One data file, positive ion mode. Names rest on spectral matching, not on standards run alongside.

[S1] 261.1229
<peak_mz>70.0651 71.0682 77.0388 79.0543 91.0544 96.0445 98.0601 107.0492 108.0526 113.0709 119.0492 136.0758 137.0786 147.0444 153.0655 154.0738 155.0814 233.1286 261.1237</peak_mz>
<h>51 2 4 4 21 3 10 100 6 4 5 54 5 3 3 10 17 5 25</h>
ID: [M+H]+ of cyclo(tyrosyl-prolyl) (C14H16N2O3); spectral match. O=C1NC(Cc2ccc(O)cc2)C(=O)N2CCCC12. RT 177 s.
Peaks:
  70.0651 C4H8N+ pyrrolinium (proline/pyrrolidine immonium)
  79.0543 C6H7+
  91.0544 C7H7+ benzyl/tropylium
  98.0601 C5H8NO+
  107.0492 C7H7O+ hydroxybenzyl
  113.0709 C5H9N2O+
  119.0492 C8H7O+
  136.0758 C8H10NO+ tyrosine immonium
  147.0444 C9H7O2+
  153.0655 C7H9N2O2+ (piece *C1NC(=O)C2CCCN2C1=O)
  155.0814 C7H11N2O2+ (piece *C1NC(=O)C2CCCN2C1=O)
  233.1286 C13H17N2O2+ loss of CO
  261.1237 precursor

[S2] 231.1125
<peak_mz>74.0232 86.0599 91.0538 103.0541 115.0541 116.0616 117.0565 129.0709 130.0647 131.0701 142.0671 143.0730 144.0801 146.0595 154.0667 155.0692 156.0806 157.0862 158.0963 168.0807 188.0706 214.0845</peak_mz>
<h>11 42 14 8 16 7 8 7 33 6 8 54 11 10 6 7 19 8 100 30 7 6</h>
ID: C13H14N2O2, [M+H]+: Tetrahydroharman-3-carboxylic acid or an isomer (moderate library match). CC1NC(C(=O)O)Cc2c1[nH]c1ccccc21. Class: Alkaloids and derivatives > Harmala alkaloids. RT 190 s.
Peaks:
  74.0232 C2H4NO2+
  91.0538 C7H7+
  115.0541 C9H7+
  129.0709 C10H9+
  130.0647 C9H8N+
  143.0730 C10H9N+•
  144.0801 C10H10N+ loss of C3H5NO2
  146.0595 C9H8NO+ loss of C4H7NO
  156.0806 C11H10N+ loss of C2H5NO2
  158.0963 C11H12N+ loss of C2H3NO2
  168.0807 C12H10N+ loss of CH5NO2

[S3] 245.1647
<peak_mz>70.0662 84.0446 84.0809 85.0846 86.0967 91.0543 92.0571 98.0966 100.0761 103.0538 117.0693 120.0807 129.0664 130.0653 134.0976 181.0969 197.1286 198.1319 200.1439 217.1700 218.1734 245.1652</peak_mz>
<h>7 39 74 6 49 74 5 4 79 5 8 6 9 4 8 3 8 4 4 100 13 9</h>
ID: Likely formula C15H20N2O ([M+H]+, ion C15H21N2O+). RT 232 s.
Peaks:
  70.0662 C4H8N+
  84.0446 C4H6NO+
  84.0809 C5H10N+
  86.0967 C5H12N+
  91.0543 C7H7+
  98.0966 C6H12N+
  100.0761 C5H10NO+
  103.0538 C8H7+
  117.0693 C9H9+
  120.0807 C8H10N+
  130.0653 C9H8N+
  200.1439 C14H18N+ loss of CH3NO
  217.1700 C14H21N2+ loss of CO
  245.1652 precursor

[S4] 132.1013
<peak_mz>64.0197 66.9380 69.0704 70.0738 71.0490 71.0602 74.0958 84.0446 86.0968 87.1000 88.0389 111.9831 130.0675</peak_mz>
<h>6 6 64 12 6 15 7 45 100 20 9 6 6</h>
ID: Ion formula C6H14NO2+; adduct and structure open. May be an in-source fragment. RT 206 s.
Peaks:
  69.0704 C5H9+ loss of CH5NO2
  71.0490 C4H7O+ loss of C2H7NO
  74.0958 C4H12N+ loss of C2H2O2
  84.0446 C4H6NO+ loss of C2H8O
  86.0968 C5H12N+ loss of CH2O2
  88.0389 C3H6NO2+ loss of C3H8

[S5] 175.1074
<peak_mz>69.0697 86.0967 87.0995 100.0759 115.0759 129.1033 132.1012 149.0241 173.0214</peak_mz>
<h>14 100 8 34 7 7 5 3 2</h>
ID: Likely formula C7H14N2O3 ([M+H]+, ion C7H15N2O3+). RT 199 s.
Possible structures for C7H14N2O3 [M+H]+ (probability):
  2-(carbamoylamino)-3-methylpentanoic acid, CCC(C)C(NC(N)=O)C(=O)O, p=40%
  CC(C)CC(NC(N)=O)C(=O)O, p=4%
  none of these, p=56%
Peaks:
  69.0697 C5H9+
  86.0967 C5H12N+ loss of C2H3NO3
  100.0759 C5H10NO+ loss of C2H5NO2
  115.0759 C6H11O2+ loss of CH4N2O
  129.1033 C6H13N2O+ loss of CH2O2
  132.1012 C6H14NO2+ loss of HNCO

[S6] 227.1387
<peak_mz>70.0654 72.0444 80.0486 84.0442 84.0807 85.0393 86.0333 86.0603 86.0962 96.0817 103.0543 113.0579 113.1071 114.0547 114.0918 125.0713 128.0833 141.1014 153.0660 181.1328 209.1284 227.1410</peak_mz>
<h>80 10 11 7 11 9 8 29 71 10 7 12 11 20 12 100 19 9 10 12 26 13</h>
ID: Likely formula C11H18N2O3 ([M+H]+, ion C11H19N2O3+). Class: Carboxylic acids and derivatives. RT 171 s.
Possible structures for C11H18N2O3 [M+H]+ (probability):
  CC(C)CC1NC(=O)C2C(O)CCN2C1=O, p=28%
  cyclo(2-Hydroxy-Pro-Leu), CC(C)CC1NC(=O)C2(O)CCCN2C1=O, p=15%
  CCC(C)C1NC(=O)C2C(O)CCN2C1=O, p=6%
  CCC(C)C1NC(=O)C2CCC(O)N2C1=O, p=6%
  CC(C)CC1N=C(O)C2CCC(O)N2C1=O, p=4%
  none of these, p=41%
Peaks:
  70.0654 C4H8N+
  72.0444 C3H6NO+
  80.0486 C5H6N+
  84.0442 C4H6NO+
  84.0807 C5H10N+
  85.0393 C3H5N2O+
  86.0603 C4H8NO+
  86.0962 C5H12N+
  96.0817 C6H10N+
  103.0543 C8H7+
  113.1071 C6H13N2+
  114.0547 C5H8NO2+
  114.0918 C6H12NO+
  125.0713 C6H9N2O+
  141.1014 C7H13N2O+ loss of C4H6O2
  153.0660 C7H9N2O2+ loss of C4H10O
  181.1328 C10H17N2O+ loss of CH2O2
  209.1284 C11H17N2O2+ loss of H2O
  227.1410 precursor

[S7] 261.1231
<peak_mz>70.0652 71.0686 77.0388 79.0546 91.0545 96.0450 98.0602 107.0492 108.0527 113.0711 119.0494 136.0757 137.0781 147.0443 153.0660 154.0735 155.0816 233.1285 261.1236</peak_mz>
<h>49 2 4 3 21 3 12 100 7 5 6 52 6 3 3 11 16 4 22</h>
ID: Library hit: cyclo(tyrosyl-prolyl); C14H16N2O3; [M+H]+; O=C1NC(Cc2ccc(O)cc2)C(=O)N2CCCC12. Compound class: Organic acids and derivatives > Carboxylic acids and derivatives. RT 172 s.
Peaks:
  70.0652 C4H8N+ pyrrolinium (proline/pyrrolidine immonium)
  79.0546 C6H7+
  91.0545 C7H7+ benzyl/tropylium
  98.0602 C5H8NO+
  107.0492 C7H7O+ hydroxybenzyl
  113.0711 C5H9N2O+
  119.0494 C8H7O+
  136.0757 C8H10NO+ tyrosine immonium
  147.0443 C9H7O2+
  153.0660 C7H9N2O2+ (piece *C1NC(=O)C2CCCN2C1=O)
  154.0735 C7H10N2O2+•
  155.0816 C7H11N2O2+ (piece *C1NC(=O)C2CCCN2C1=O)
  233.1285 C13H17N2O2+ loss of CO
  261.1236 precursor

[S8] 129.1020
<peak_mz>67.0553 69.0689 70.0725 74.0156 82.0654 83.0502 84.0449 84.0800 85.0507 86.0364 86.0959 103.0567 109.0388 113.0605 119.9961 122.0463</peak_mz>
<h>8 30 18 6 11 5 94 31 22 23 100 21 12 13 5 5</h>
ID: Likely formula C6H12N2O ([M+H]+, ion C6H13N2O+). RT 213 s.
Peaks:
  67.0553 C5H7+ loss of CH6N2O
  69.0689 C5H9+ loss of CH4N2O
  82.0654 C5H8N+ loss of CH5NO
  83.0502 C5H7O+ loss of CH6N2
  84.0449 C4H6NO+ loss of C2H7N
  84.0800 C5H10N+ loss of CH3NO
  86.0959 C5H12N+ loss of HNCO

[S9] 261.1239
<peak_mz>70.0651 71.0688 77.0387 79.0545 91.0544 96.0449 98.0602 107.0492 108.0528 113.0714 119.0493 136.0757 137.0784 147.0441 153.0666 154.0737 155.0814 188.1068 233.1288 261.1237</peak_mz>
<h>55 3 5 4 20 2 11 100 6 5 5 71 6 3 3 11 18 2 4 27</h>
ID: cyclo(tyrosyl-prolyl), C14H16N2O3, [M+H]+, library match (level 2). SMILES O=C1NC(Cc2ccc(O)cc2)C(=O)N2CCCC12. RT 181 s.
Peaks:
  70.0651 C4H8N+ pyrrolinium (proline/pyrrolidine immonium)
  79.0545 C6H7+
  91.0544 C7H7+ benzyl/tropylium
  98.0602 C5H8NO+
  107.0492 C7H7O+ hydroxybenzyl
  113.0714 C5H9N2O+
  119.0493 C8H7O+
  136.0757 C8H10NO+ tyrosine immonium
  147.0441 C9H7O2+
  153.0666 C7H9N2O2+ (piece *C1NC(=O)C2CCCN2C1=O)
  154.0737 C7H10N2O2+•
  155.0814 C7H11N2O2+ (piece *C1NC(=O)C2CCCN2C1=O)
  188.1068 C12H14NO+ loss of C2H3NO2
  233.1288 C13H17N2O2+ loss of CO
  261.1237 precursor

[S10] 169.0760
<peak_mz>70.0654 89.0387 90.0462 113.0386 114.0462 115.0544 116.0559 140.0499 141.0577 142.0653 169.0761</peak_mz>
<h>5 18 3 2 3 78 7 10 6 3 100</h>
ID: Putatively Norharman (C11H8N2, [M+H]+): c1ccc2c(c1)[nH]c1cnccc12. RT 222 s.
Peaks:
  89.0387 C7H5+ loss of C4H4N2
  113.0386 C9H5+ loss of C2H4N2
  115.0544 C9H7+ loss of C2H2N2
  140.0499 C10H6N+ loss of CH3N
  142.0653 C10H8N+ loss of HCN
  169.0761 precursor

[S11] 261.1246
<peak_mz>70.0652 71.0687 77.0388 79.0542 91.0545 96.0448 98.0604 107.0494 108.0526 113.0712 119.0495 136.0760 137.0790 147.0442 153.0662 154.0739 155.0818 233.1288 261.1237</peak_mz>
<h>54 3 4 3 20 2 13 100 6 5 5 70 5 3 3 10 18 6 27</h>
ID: C14H16N2O3, seen as [M+H]+. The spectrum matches cyclo(tyrosyl-prolyl), O=C1NC(Cc2ccc(O)cc2)C(=O)N2CCCC12 (MSI level 2). RT 191 s.
Peaks:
  70.0652 C4H8N+ pyrrolinium (proline/pyrrolidine immonium)
  79.0542 C6H7+
  91.0545 C7H7+ benzyl/tropylium
  98.0604 C5H8NO+
  107.0494 C7H7O+ hydroxybenzyl
  113.0712 C5H9N2O+
  119.0495 C8H7O+
  136.0760 C8H10NO+ tyrosine immonium
  147.0442 C9H7O2+
  153.0662 C7H9N2O2+ (piece *C1NC(=O)C2CCCN2C1=O)
  154.0739 C7H10N2O2+•
  155.0818 C7H11N2O2+ (piece *C1NC(=O)C2CCCN2C1=O)
  233.1288 C13H17N2O2+ loss of CO
  261.1237 precursor

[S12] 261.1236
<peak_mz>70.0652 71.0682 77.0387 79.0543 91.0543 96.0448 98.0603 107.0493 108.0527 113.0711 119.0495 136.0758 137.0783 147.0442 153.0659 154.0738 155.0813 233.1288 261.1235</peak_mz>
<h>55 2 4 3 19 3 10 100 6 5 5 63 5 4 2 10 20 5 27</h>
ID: Neutral formula C14H16N2O3 ([M+H]+); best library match cyclo(tyrosyl-prolyl), SMILES O=C1NC(Cc2ccc(O)cc2)C(=O)N2CCCC12. RT 184 s.
Peaks:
  70.0652 C4H8N+ pyrrolinium (proline/pyrrolidine immonium)
  79.0543 C6H7+
  91.0543 C7H7+ benzyl/tropylium
  98.0603 C5H8NO+
  107.0493 C7H7O+ hydroxybenzyl
  113.0711 C5H9N2O+
  119.0495 C8H7O+
  136.0758 C8H10NO+ tyrosine immonium
  147.0442 C9H7O2+
  153.0659 C7H9N2O2+ (piece *C1NC(=O)C2CCCN2C1=O)
  154.0738 C7H10N2O2+•
  155.0813 C7H11N2O2+ (piece *C1NC(=O)C2CCCN2C1=O)
  233.1288 C13H17N2O2+ loss of CO
  261.1235 precursor

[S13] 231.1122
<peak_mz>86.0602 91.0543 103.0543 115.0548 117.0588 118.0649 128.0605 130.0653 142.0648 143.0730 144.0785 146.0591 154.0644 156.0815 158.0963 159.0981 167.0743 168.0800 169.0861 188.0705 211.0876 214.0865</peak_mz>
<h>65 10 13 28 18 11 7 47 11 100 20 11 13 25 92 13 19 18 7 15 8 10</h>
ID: C13H14N2O2, [M+H]+: Tetrahydroharman-3-carboxylic acid or an isomer (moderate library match). CC1NC(C(=O)O)Cc2c1[nH]c1ccccc21. (Harmala alkaloids). RT 186 s.
Peaks:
  91.0543 C7H7+
  103.0543 C8H7+
  115.0548 C9H7+
  118.0649 C8H8N+
  130.0653 C9H8N+
  142.0648 C10H8N+ loss of C3H7NO2
  143.0730 C10H9N+•
  154.0644 C11H8N+ loss of C2H7NO2
  156.0815 C11H10N+ loss of C2H5NO2
  158.0963 C11H12N+ loss of C2H3NO2
  168.0800 C12H10N+ loss of CH5NO2

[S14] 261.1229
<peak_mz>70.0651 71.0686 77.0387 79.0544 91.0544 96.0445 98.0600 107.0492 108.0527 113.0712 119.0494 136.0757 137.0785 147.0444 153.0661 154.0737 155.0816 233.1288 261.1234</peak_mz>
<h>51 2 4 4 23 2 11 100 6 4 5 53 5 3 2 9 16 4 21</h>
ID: Level 2: cyclo(tyrosyl-prolyl) | C14H16N2O3 | [M+H]+ | O=C1NC(Cc2ccc(O)cc2)C(=O)N2CCCC12. (Carboxylic acids and derivatives). RT 176 s.
Peaks:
  70.0651 C4H8N+ pyrrolinium (proline/pyrrolidine immonium)
  79.0544 C6H7+
  91.0544 C7H7+ benzyl/tropylium
  98.0600 C5H8NO+
  107.0492 C7H7O+ hydroxybenzyl
  113.0712 C5H9N2O+
  119.0494 C8H7O+
  136.0757 C8H10NO+ tyrosine immonium
  147.0444 C9H7O2+
  153.0661 C7H9N2O2+ (piece *C1NC(=O)C2CCCN2C1=O)
  155.0816 C7H11N2O2+ (piece *C1NC(=O)C2CCCN2C1=O)
  233.1288 C13H17N2O2+ loss of CO
  261.1234 precursor

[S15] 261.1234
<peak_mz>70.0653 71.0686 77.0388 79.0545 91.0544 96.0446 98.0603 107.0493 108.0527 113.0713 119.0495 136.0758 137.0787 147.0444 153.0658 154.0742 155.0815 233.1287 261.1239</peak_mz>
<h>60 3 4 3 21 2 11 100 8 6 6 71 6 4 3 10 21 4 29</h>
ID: C14H16N2O3, seen as [M+H]+. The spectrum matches cyclo(tyrosyl-prolyl), c1cc(O)ccc1CC1NC(=O)C2CCCN2C1=O (MSI level 2). RT 187 s.
Peaks:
  70.0653 C4H8N+ pyrrolinium (proline/pyrrolidine immonium)
  79.0545 C6H7+
  91.0544 C7H7+ benzyl/tropylium
  98.0603 C5H8NO+
  107.0493 C7H7O+ hydroxybenzyl
  113.0713 C5H9N2O+
  119.0495 C8H7O+
  136.0758 C8H10NO+ tyrosine immonium
  147.0444 C9H7O2+
  153.0658 C7H9N2O2+ (piece *C1NC(=O)C2CCCN2C1=O)
  154.0742 C7H10N2O2+•
  155.0815 C7H11N2O2+ (piece *C1NC(=O)C2CCCN2C1=O)
  233.1287 C13H17N2O2+ loss of CO
  261.1239 precursor

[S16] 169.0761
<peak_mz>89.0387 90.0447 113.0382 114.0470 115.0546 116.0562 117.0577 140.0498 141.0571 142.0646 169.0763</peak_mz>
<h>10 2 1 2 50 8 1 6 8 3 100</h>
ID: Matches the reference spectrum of Norharman. Formula C11H8N2, ion [M+H]+, structure c1ccc2c(c1)[nH]c1cnccc12. Class: Indoles and derivatives. RT 230 s.
Peaks:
  113.0382 C9H5+ loss of C2H4N2
  115.0546 C9H7+ loss of C2H2N2
  140.0498 C10H6N+ loss of CH3N
  141.0571 C10H7N+•
  142.0646 C10H8N+ loss of HCN
  169.0763 precursor

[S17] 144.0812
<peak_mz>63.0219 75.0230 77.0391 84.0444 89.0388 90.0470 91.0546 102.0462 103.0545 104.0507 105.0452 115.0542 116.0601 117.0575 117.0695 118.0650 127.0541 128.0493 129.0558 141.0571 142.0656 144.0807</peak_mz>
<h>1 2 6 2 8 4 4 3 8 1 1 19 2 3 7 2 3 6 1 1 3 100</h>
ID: Ion formula C10H10N+; adduct and structure open. RT 172 s.
Peaks:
  63.0219 C5H3+ loss of C5H7N
  77.0391 C6H5+ loss of C4H5N
  89.0388 C7H5+ loss of C3H5N
  90.0470 C7H6+•
  91.0546 C7H7+ loss of C3H3N
  102.0462 C8H6+•
  103.0545 C8H7+ loss of C2H3N
  115.0542 C9H7+ loss of CH3N
  117.0695 C9H9+ loss of HCN
  118.0650 C8H8N+ loss of C2H2
  127.0541 C10H7+ loss of NH3
  128.0493 C9H6N+ loss of CH4
  144.0807 precursor

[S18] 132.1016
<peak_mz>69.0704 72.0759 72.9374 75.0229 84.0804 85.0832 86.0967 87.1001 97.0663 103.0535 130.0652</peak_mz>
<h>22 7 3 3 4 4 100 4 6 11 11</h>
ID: Likely formula C6H13NO2 ([M+H]+, ion C6H14NO2+). RT 215 s.
Possible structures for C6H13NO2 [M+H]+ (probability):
  Leucine, CC(C)CC(N)C(=O)O, p=9%
  Isoleucine, CCC(C)C(N)C(=O)O, p=5%
  Norleucine, CCCCC(N)C(=O)O, p=5%
  none of these, p=81%
Peaks:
  69.0704 C5H9+ loss of CH5NO2
  86.0967 C5H12N+ loss of CH2O2

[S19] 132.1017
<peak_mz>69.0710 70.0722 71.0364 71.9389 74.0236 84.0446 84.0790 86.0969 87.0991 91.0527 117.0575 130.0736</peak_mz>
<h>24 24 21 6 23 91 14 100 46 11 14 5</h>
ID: Ion formula C6H14NO2+; adduct and structure open. May be an in-source fragment. RT 203 s.
Peaks:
  69.0710 C5H9+ loss of CH5NO2
  74.0236 C2H4NO2+ loss of C4H10
  84.0446 C4H6NO+ loss of C2H8O
  86.0969 C5H12N+ loss of CH2O2

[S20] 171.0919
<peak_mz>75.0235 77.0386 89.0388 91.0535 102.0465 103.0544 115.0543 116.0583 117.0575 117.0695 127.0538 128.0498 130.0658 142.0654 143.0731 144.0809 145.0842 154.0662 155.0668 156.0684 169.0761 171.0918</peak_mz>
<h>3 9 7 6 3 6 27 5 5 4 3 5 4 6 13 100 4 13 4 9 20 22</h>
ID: Likely formula C11H10N2 ([M+H]+, ion C11H11N2+). RT 171 s.
Possible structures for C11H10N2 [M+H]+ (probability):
  2,5-dihydro-1H-pyrido[4,3-b]indole, C1=Cc2[nH]c3ccccc3c2CN1, p=6%
  3,9-dihydro-2H-pyrido[3,4-b]indole, C1=c2[nH]c3ccccc3c2=CCN1, p=5%
  none of these, p=89%
Peaks:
  77.0386 C6H5+ loss of C5H6N2
  89.0388 C7H5+ loss of C4H6N2
  91.0535 C7H7+ loss of C4H4N2
  103.0544 C8H7+ loss of C3H4N2
  115.0543 C9H7+ loss of C2H4N2
  128.0498 C9H6N+ loss of C2H5N
  142.0654 C10H8N+ loss of CH3N
  143.0731 C10H9N+•
  144.0809 C10H10N+ loss of HCN
  154.0662 C11H8N+ loss of NH3
  171.0918 precursor

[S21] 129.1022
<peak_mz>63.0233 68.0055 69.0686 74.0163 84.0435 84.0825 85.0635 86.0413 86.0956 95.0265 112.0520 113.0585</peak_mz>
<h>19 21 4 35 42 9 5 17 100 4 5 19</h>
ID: Ion formula C6H13N2O+; adduct and structure open. May be an in-source fragment. RT 198 s.
Peaks:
  63.0233 C5H3+ loss of CH10N2O
  84.0435 C4H6NO+ loss of C2H7N
  86.0956 C5H12N+ loss of HNCO

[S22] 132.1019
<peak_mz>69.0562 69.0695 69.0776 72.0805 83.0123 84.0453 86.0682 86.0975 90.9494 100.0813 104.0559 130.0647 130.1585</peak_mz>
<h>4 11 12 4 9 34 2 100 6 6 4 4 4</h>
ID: Ion formula C6H14NO2+; adduct and structure open. May be an in-source fragment. RT 199 s.
Peaks:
  69.0695 C5H9+ loss of CH5NO2
  72.0805 C4H10N+ loss of C2H4O2
  84.0453 C4H6NO+ loss of C2H8O
  86.0975 C5H12N+ loss of CH2O2

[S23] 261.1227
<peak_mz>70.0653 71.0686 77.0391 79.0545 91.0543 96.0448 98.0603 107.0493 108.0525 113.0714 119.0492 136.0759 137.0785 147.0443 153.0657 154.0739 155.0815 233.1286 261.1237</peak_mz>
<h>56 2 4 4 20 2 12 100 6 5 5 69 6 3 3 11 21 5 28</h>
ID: cyclo(tyrosyl-prolyl), C14H16N2O3, [M+H]+, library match (level 2). SMILES O=C1NC(Cc2ccc(O)cc2)C(=O)N2CCCC12 Isomers are not excluded. Belongs to Organic acids and derivatives / Carboxylic acids and derivatives. RT 180 s.
Peaks:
  70.0653 C4H8N+ pyrrolinium (proline/pyrrolidine immonium)
  79.0545 C6H7+
  91.0543 C7H7+ benzyl/tropylium
  98.0603 C5H8NO+
  107.0493 C7H7O+ hydroxybenzyl
  113.0714 C5H9N2O+
  119.0492 C8H7O+
  136.0759 C8H10NO+ tyrosine immonium
  147.0443 C9H7O2+
  153.0657 C7H9N2O2+ (piece *C1NC(=O)C2CCCN2C1=O)
  154.0739 C7H10N2O2+•
  155.0815 C7H11N2O2+ (piece *C1NC(=O)C2CCCN2C1=O)
  233.1286 C13H17N2O2+ loss of CO
  261.1237 precursor

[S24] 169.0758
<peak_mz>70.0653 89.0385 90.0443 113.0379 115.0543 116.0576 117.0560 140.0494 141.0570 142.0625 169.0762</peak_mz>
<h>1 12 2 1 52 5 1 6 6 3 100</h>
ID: Ion formula C11H9N2+; adduct and structure open. Class: Indoles and derivatives. RT 232 s.
Peaks:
  89.0385 C7H5+ loss of C4H4N2
  115.0543 C9H7+ loss of C2H2N2
  140.0494 C10H6N+ loss of CH3N
  141.0570 C10H7N+•
  169.0762 precursor

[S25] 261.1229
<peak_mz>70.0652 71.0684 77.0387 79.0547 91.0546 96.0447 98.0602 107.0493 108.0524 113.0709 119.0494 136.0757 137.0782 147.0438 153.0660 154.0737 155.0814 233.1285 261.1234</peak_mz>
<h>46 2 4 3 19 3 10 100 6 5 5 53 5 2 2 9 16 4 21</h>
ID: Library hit: cyclo(tyrosyl-prolyl); C14H16N2O3; [M+H]+; O=C1NC(Cc2ccc(O)cc2)C(=O)N2CCCC12. Belongs to Organic acids and derivatives / Carboxylic acids and derivatives. RT 174 s.
Peaks:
  70.0652 C4H8N+ pyrrolinium (proline/pyrrolidine immonium)
  79.0547 C6H7+
  91.0546 C7H7+ benzyl/tropylium
  98.0602 C5H8NO+
  107.0493 C7H7O+ hydroxybenzyl
  113.0709 C5H9N2O+
  119.0494 C8H7O+
  136.0757 C8H10NO+ tyrosine immonium
  147.0438 C9H7O2+
  153.0660 C7H9N2O2+ (piece *C1NC(=O)C2CCCN2C1=O)
  155.0814 C7H11N2O2+ (piece *C1NC(=O)C2CCCN2C1=O)
  233.1285 C13H17N2O2+ loss of CO
  261.1234 precursor

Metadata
Sample origin: Penicillium citrinum
Mass spectrometer: impact II
Preparation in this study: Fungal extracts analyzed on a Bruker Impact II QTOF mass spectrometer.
Sample: material: fungal extract
Data set: Set of Amazonian fungal strains part 3
MassIVE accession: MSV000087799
